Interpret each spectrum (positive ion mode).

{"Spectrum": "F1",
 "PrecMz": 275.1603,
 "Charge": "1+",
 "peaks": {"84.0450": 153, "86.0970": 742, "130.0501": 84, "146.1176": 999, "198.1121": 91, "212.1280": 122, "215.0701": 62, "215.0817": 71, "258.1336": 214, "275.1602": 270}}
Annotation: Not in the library, but it fragments like gamma-Glutamylleucine (CC(C)CC(NC(=O)CCC(N)C(=O)O)C(=O)O) offset by +14.0157 = +CH2. So [M+H]+ of C12H22N2O5. Treat the relationship as a lead only. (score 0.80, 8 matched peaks). It comes off at 5.6 min.
Fragment ions: m/z 275.1602 C12H23N2O5+ precursor | m/z 258.1336 C12H20NO5+ (loss of NH3) | m/z 212.1280 C11H18NO3+ (loss of CH5NO2) | m/z 198.1121 C10H16NO3+ (loss of C2H7NO2) | m/z 146.1176 C7H16NO2+ | m/z 130.0501 C5H8NO3+ | m/z 86.0970 C5H12N+ | m/z 84.0450 C4H6NO+

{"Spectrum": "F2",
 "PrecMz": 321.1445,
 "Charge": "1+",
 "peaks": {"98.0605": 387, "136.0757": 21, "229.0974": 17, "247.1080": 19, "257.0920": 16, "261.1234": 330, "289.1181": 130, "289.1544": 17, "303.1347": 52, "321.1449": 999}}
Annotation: Composition C16H21N2O5+; not identified further. Estimated probability 0.99. It comes off at 5.5 min.
Fragment ions: m/z 321.1449 C16H21N2O5+ precursor | m/z 303.1347 C16H19N2O4+ (loss of H2O) | m/z 289.1181 C15H17N2O4+ (loss of CH4O) | m/z 261.1234 C14H17N2O3+ (loss of C2H4O2) | m/z 257.0920 C14H13N2O3+ (loss of C2H8O2) | m/z 247.1080 C13H15N2O3+ (loss of C3H6O2) | m/z 229.0974 C13H13N2O2+ (loss of C3H8O3) | m/z 136.0757 C8H10NO+ | m/z 98.0605 C5H8NO+

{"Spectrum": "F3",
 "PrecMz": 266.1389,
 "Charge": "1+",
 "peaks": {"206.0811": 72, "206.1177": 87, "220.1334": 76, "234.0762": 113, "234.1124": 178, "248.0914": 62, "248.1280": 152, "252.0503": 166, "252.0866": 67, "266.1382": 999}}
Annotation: Composition C14H20NO4+; not identified further. Estimated probability 1.00. It comes off at 5.6 min.
Fragment ions: m/z 266.1382 C14H20NO4+ precursor | m/z 248.1280 C14H18NO3+ (loss of H2O) | m/z 234.1124 C13H16NO3+ (loss of CH4O) | m/z 220.1334 C13H18NO2+ (loss of CH2O2) | m/z 206.1177 C12H16NO2+ (loss of C2H4O2) | m/z 206.0811 C11H12NO3+ (loss of C3H8O)

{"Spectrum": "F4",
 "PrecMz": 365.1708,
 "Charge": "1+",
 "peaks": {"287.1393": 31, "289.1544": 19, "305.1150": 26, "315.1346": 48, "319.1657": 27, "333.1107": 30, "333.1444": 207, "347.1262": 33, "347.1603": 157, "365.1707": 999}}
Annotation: Composition C18H25N2O6+; not identified further. Estimated probability 0.98. It comes off at 5.6 min.
Fragment ions: m/z 365.1707 C18H25N2O6+ precursor | m/z 347.1603 C18H23N2O5+ (loss of H2O) | m/z 333.1444 C17H21N2O5+ (loss of CH4O) | m/z 319.1657 C17H23N2O4+ (loss of CH2O2) | m/z 315.1346 C17H19N2O4+ (loss of CH6O2) | m/z 305.1150 C15H17N2O5+ (loss of C3H8O) | m/z 289.1544 C16H21N2O3+ (loss of C2H4O3) | m/z 287.1393 C16H19N2O3+ (loss of C2H6O3)

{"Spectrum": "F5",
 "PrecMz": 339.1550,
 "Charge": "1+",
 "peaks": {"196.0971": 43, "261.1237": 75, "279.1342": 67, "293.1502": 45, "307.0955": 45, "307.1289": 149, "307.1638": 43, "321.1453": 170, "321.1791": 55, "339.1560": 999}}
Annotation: Composition C16H23N2O6+; not identified further. This ion alone may not settle the call. Estimated probability 0.95. It comes off at 5.6 min.
Fragment ions: m/z 339.1560 C16H23N2O6+ precursor | m/z 321.1453 C16H21N2O5+ (loss of H2O) | m/z 307.1289 C15H19N2O5+ (loss of CH4O) | m/z 293.1502 C15H21N2O4+ (loss of CH2O2) | m/z 279.1342 C14H19N2O4+ (loss of C2H4O2) | m/z 261.1237 C14H17N2O3+ (loss of C2H6O3) | m/z 196.0971 C10H14NO3+

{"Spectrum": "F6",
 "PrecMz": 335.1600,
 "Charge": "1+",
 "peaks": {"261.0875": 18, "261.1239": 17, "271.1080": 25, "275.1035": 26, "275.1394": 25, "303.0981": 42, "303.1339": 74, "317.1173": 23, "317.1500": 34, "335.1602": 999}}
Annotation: Composition C17H23N2O5+; not identified further. Estimated probability 0.97. It comes off at 5.6 min.
Fragment ions: m/z 335.1602 C17H23N2O5+ precursor | m/z 317.1500 C17H21N2O4+ (loss of H2O) | m/z 303.1339 C16H19N2O4+ (loss of CH4O) | m/z 275.1394 C15H19N2O3+ (loss of C2H4O2) | m/z 275.1035 C14H15N2O4+ (loss of C3H8O) | m/z 271.1080 C15H15N2O3+ (loss of C2H8O2) | m/z 261.1239 C14H17N2O3+ (loss of C3H6O2) | m/z 261.0875 C13H13N2O4+ (loss of C4H10O)

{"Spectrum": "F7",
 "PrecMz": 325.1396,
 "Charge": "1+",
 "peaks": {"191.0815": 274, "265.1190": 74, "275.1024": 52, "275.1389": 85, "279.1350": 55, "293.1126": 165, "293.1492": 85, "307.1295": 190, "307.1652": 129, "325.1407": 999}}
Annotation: Likely formula C15H20N2O6 ([M+H]+, ion C15H21N2O6+). Estimated probability 0.83. It comes off at 5.6 min.
Fragment ions: m/z 325.1407 C15H21N2O6+ precursor | m/z 307.1295 C15H19N2O5+ (loss of H2O) | m/z 293.1126 C14H17N2O5+ (loss of CH4O) | m/z 279.1350 C14H19N2O4+ (loss of CH2O2) | m/z 275.1024 C14H15N2O4+ (loss of CH6O2) | m/z 265.1190 C13H17N2O4+ (loss of C2H4O2) | m/z 191.0815 C10H11N2O2+
Structure candidates for C15H20N2O6 [M+H]+, most likely first: Quinoxalinedione + 2Methyl +, Cc1cc2[nH]c(=O)c(=O)n(CC(O)C(O)C(O)CO)c2cc1C (0.50) | Cc1cc2[nH]c(=O)c(=O)[nH]c2c(CC(O)C(O)C(O)CO)c1C (0.03) | other (0.47)

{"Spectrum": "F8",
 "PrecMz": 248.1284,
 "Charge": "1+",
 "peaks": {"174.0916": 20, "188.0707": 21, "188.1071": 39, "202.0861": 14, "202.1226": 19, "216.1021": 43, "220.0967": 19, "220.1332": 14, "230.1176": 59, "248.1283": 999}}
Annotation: Composition C14H18NO3+; not identified further. Estimated probability 0.99. It comes off at 5.6 min.
Fragment ions: m/z 248.1283 C14H18NO3+ precursor | m/z 230.1176 C14H16NO2+ (loss of H2O) | m/z 220.1332 C13H18NO2+ (loss of CO) | m/z 220.0967 C12H14NO3+ (loss of C2H4) | m/z 216.1021 C13H14NO2+ (loss of CH4O) | m/z 202.1226 C13H16NO+ (loss of CH2O2) | m/z 202.0861 C12H12NO2+ (loss of C2H6O) | m/z 188.1071 C12H14NO+ (loss of C2H4O2) | m/z 188.0707 C11H10NO2+ (loss of C3H8O) | m/z 174.0916 C11H12NO+ (loss of C3H6O2)

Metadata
Listed for the study as a whole: Synechococcus, environmental samples
Mass spectrometer: Orbitrap QExactive HF
Study design: Interlaboratory comparison of LC-MS/MS analysis of marine dissolved organic matter and algal extracts. Samples include algal extract, a marine DOM mixture, and their mixtures at different ratios, with blanks and QC.
Preparation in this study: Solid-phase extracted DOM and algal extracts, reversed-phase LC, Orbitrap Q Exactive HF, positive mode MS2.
Material: mixture of algal extract and marine DOM
Study: DOM Interlab-LCMS 2021 - lab15
